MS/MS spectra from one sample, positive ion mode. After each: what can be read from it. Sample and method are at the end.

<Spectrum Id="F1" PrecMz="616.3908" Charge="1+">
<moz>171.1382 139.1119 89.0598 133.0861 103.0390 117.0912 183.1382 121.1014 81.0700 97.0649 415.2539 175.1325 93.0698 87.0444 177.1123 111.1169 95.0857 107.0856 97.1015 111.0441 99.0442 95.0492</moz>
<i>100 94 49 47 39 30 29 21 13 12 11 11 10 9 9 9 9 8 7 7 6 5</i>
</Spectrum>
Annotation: Ion C28H58NO13+, likely [M+NH4]+ of C28H54O13; structure open. (p = 0.99). Retention time: 8.9 min.
Peaks:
- 415.2539 C18H39O10+
- 183.1382 C11H19O2+
- 177.1123 C8H17O4+
- 175.1325 C9H19O3+
- 171.1382 C10H19O2+
- 139.1119 C9H15O+
- 133.0861 C6H13O3+
- 121.1014 C9H13+
- 117.0912 C6H13O2+
- 111.1169 C8H15+
- 111.0441 C6H7O2+
- 107.0856 C8H11+
- 103.0390 C4H7O3+
- 99.0442 C5H7O2+
- 97.1015 C7H13+
- 97.0649 C6H9O+
- 95.0857 C7H11+
- 95.0492 C6H7O+
- 93.0698 C7H9+
- 89.0598 C4H9O2+
- 87.0444 C4H7O2+
- 81.0700 C6H9+

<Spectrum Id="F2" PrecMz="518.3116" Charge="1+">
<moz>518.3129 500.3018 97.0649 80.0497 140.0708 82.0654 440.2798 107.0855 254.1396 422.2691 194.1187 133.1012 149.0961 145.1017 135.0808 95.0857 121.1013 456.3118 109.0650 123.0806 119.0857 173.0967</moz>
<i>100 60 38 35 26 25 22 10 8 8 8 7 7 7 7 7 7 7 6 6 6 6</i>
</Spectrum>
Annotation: The ion is C29H44NO7+. (p = 0.97). Retention time: 8.9 min.
Peaks:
- 518.3129 precursor
- 500.3018 C29H42NO6+ loss of H2O
- 456.3118 C28H42NO4+ loss of CH2O3
- 440.2798 C27H38NO4+ loss of C2H6O3
- 422.2691 C27H36NO3+ loss of C2H8O4
- 254.1396 C13H20NO4+
- 194.1187 C11H16NO2+
- 173.0967 C12H13O+
- 149.0961 C10H13O+
- 145.1017 C11H13+
- 140.0708 C7H10NO2+
- 135.0808 C9H11O+
- 133.1012 C10H13+
- 123.0806 C8H11O+
- 121.1013 C9H13+
- 119.0857 C9H11+
- 109.0650 C7H9O+
- 107.0855 C8H11+
- 97.0649 C6H9O+
- 95.0857 C7H11+
- 82.0654 C5H8N+
- 80.0497 C5H6N+

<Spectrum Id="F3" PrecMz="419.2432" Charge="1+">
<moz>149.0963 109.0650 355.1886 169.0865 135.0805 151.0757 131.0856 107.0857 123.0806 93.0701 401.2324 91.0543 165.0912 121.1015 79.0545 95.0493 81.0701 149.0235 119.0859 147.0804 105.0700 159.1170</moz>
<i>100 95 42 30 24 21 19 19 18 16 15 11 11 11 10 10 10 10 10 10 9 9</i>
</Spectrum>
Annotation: The ion is C24H35O6+. (p = 1.00). Retention time: 8.9 min.
Peaks:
- 401.2324 C24H33O5+ loss of H2O
- 169.0865 C9H13O3+
- 165.0912 C10H13O2+
- 159.1170 C12H15+
- 151.0757 C9H11O2+
- 149.0963 C10H13O+
- 149.0235 C8H5O3+
- 147.0804 C10H11O+
- 135.0805 C9H11O+
- 131.0856 C10H11+
- 123.0806 C8H11O+
- 121.1015 C9H13+
- 119.0859 C9H11+
- 109.0650 C7H9O+
- 107.0857 C8H11+
- 105.0700 C8H9+
- 95.0493 C6H7O+
- 93.0701 C7H9+
- 91.0543 C7H7+
- 81.0701 C6H9+
- 79.0545 C6H7+

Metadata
Source given for the study: Ocean Environmental Samples
MS platform: Q Exactive
Method: Q Exactive
Dataset: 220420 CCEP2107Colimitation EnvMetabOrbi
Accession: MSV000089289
